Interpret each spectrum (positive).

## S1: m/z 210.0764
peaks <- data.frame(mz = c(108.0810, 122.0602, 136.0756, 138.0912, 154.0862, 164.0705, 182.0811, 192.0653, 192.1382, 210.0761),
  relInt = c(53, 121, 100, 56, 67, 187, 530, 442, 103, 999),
  ann = c("C7H10N+", "C7H8NO+ (C3H4O3 lost)", "C8H10NO+ (C2H2O3 lost)", "C8H12NO+ (C2O3 lost)", "C8H12NO2+ (C2O2 lost)", "C9H10NO2+ (CH2O2 lost)", "C9H12NO3+ (CO lost)", "C10H10NO3+ (H2O lost)", NA, "C10H12NO4+ precursor"))
Which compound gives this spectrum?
Ion formula C10H12NO4+; adduct and structure open. Estimated probability 0.99. Eluted at 2.8 min.

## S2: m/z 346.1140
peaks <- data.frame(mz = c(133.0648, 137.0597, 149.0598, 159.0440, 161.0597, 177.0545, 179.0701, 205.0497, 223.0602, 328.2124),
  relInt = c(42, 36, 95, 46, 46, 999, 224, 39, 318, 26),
  ann = c("C9H9O+", NA, "C9H9O2+", "C10H7O2+", "C10H9O2+", "C10H9O3+", "C10H11O3+", NA, "C11H11O5+", NA))
What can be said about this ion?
Ion formula C14H20NO9+; adduct and structure open. Estimated probability 0.96. Eluted at 2.8 min.

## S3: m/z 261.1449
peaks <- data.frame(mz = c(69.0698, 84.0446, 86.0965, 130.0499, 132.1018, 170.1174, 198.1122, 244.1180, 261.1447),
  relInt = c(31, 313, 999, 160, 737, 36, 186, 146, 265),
  ann = c(NA, "C4H6NO+", "C5H12N+", "C5H8NO3+", "C6H14NO2+", "C9H16NO2+ (C2H5NO3 lost)", "C10H16NO3+ (CH5NO2 lost)", "C11H18NO5+ (NH3 lost)", "C11H21N2O5+ precursor"))
Best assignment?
Putatively gamma-Glutamylleucine (C11H20N2O5, [M+H]+): CC(C)CC(NC(=O)CCC(N)C(=O)O)C(=O)O Isomers are not excluded. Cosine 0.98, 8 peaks. Eluted at 2.7 min.

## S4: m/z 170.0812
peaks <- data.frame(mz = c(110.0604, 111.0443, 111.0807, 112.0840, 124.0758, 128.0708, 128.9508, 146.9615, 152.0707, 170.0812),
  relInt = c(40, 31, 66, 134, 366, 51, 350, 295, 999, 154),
  ann = c(NA, NA, "C7H11O+ (CHNO2 lost)", NA, "C7H10NO+ (CH2O2 lost)", "C6H10NO2+ (C2H2O lost)", NA, NA, "C8H10NO2+ (H2O lost)", "C8H12NO3+ precursor"))
Annotation?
Ion formula C8H12NO3+; adduct and structure open. Estimated probability 0.97. Eluted at 2.7 min.

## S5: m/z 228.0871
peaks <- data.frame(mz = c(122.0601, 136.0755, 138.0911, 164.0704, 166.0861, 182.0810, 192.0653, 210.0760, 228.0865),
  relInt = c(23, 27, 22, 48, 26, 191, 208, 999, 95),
  ann = c(NA, NA, NA, "C9H10NO2+ (CH2O2 + H2O lost)", NA, "C9H12NO3+ (CH2O2 lost)", "C10H10NO3+ (2 H2O lost)", "C10H12NO4+ (H2O lost)", "C10H14NO5+ precursor"))
Best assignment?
Likely formula C10H13NO5 ([M+H]+, ion C10H14NO5+). Estimated probability 0.92. Eluted at 2.8 min.

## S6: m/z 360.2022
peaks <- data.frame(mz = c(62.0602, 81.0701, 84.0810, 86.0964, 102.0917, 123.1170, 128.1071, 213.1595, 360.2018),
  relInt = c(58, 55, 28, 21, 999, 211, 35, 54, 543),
  ann = c("C2H8NO+", "C6H9+", NA, NA, "C5H12NO+", "C9H15+", NA, NA, "C17H30NO7+ precursor"))
What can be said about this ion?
Likely formula C17H29NO7 ([M+H]+, ion C17H30NO7+). Estimated probability 0.91. Eluted at 2.7 min.
Possible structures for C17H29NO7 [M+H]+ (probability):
- CC1(C)CC(OC(=O)CC(CC(=O)O)C(=O)O)CC(C)(C)N1CCO (in silico) 0.13
- something else 0.87

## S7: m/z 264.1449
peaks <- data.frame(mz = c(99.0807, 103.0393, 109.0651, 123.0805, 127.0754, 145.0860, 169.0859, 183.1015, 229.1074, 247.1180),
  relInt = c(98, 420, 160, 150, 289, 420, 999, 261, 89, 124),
  ann = c("C6H11O+", "C4H7O3+", "C7H9O+", "C8H11O+", "C7H11O2+", "C7H13O3+", "C9H13O3+ (C2H9NO3 lost)", "C10H15O3+ (CH7NO3 lost)", "C11H17O5+ (H2O + NH3 lost)", "C11H19O6+ (NH3 lost)"))
Which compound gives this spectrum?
Ion formula C11H22NO6+; adduct and structure open. Estimated probability 0.99. Eluted at 2.8 min.

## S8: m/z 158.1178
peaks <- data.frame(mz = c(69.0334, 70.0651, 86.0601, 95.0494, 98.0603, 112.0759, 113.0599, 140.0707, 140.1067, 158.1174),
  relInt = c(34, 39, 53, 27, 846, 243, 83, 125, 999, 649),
  ann = c(NA, NA, "C4H8NO+ (C4H8O lost)", NA, "C5H8NO+ (C3H8O lost)", "C6H10NO+ (C2H6O lost)", "C6H9O2+ (C2H7N lost)", NA, "C8H14NO+ (H2O lost)", "C8H16NO2+ precursor"))
What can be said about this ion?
Likely formula C8H15NO2 ([M+H]+, ion C8H16NO2+). Likely class: Pyrrolidines. Estimated probability 0.99. Eluted at 2.8 min.

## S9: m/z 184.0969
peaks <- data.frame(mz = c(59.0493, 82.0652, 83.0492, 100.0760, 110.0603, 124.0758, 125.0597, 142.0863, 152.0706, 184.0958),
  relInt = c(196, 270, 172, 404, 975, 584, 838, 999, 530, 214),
  ann = c("C3H7O+", "C5H8N+", "C5H7O+", "C5H10NO+ (C4H4O2 lost)", "C6H8NO+ (C3H6O2 lost)", "C7H10NO+ (C2H4O2 lost)", "C7H9O2+ (C2H5NO lost)", "C7H12NO2+ (C2H2O lost)", "C8H10NO2+ (CH4O lost)", "C9H14NO3+ precursor"))
Identity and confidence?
Ion formula C9H14NO3+; adduct and structure open. Estimated probability 0.99. Eluted at 2.7 min.

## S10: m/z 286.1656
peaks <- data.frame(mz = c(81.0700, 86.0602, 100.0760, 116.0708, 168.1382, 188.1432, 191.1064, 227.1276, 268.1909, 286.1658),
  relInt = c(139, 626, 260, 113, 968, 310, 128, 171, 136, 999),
  ann = c("C6H9+", "C4H8NO+", "C5H10NO+", "C5H10NO2+", "C10H18NO+", "C13H18N+ (CH6O5 lost)", "C12H15O2+ (C2H9NO3 lost)", "C12H19O4+ (C2H5NO lost)", NA, "C14H24NO5+ precursor"))
Which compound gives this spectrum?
Best ion formula, uncertain: C14H24NO5+. Estimated probability 0.63. Eluted at 2.8 min.

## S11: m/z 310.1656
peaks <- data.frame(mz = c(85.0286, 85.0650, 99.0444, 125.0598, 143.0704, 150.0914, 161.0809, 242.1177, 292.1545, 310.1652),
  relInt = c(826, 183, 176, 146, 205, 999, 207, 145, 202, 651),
  ann = c("C4H5O2+", "C5H9O+", "C5H7O2+", "C7H9O2+", "C7H11O3+", "C9H12NO+", "C7H13O4+", "C15H16NO2+ (CH8O3 lost)", "C16H22NO4+ (H2O lost)", "C16H24NO5+ precursor"))
Which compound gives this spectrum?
Ion formula C16H24NO5+; adduct and structure open. Estimated probability 0.94. Eluted at 2.8 min.

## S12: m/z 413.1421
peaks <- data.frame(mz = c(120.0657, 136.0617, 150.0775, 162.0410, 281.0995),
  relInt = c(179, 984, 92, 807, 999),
  ann = c("C4H10NO3+ (*NC(C(=O)O)C(C)O)", "C5H6N5+ protonated adenine", NA, "C6H4N5O+", "C10H13N6O4+ (*n1cnc2c(NC(=O)NC(C(=O)O)C(C)O)ncnc21)"))
What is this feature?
Neutral formula C15H20N6O8 ([M+H]+); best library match N6-Threonylcarbamoyladenosine, SMILES CC(O)C(NC(=O)Nc1ncnc2c1ncn2C1OC(CO)C(O)C1O)C(=O)O. Eluted at 2.8 min.

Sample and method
Species named by the depositors: Cyanobacteria
Mass spectrometer: Q Exactive
Study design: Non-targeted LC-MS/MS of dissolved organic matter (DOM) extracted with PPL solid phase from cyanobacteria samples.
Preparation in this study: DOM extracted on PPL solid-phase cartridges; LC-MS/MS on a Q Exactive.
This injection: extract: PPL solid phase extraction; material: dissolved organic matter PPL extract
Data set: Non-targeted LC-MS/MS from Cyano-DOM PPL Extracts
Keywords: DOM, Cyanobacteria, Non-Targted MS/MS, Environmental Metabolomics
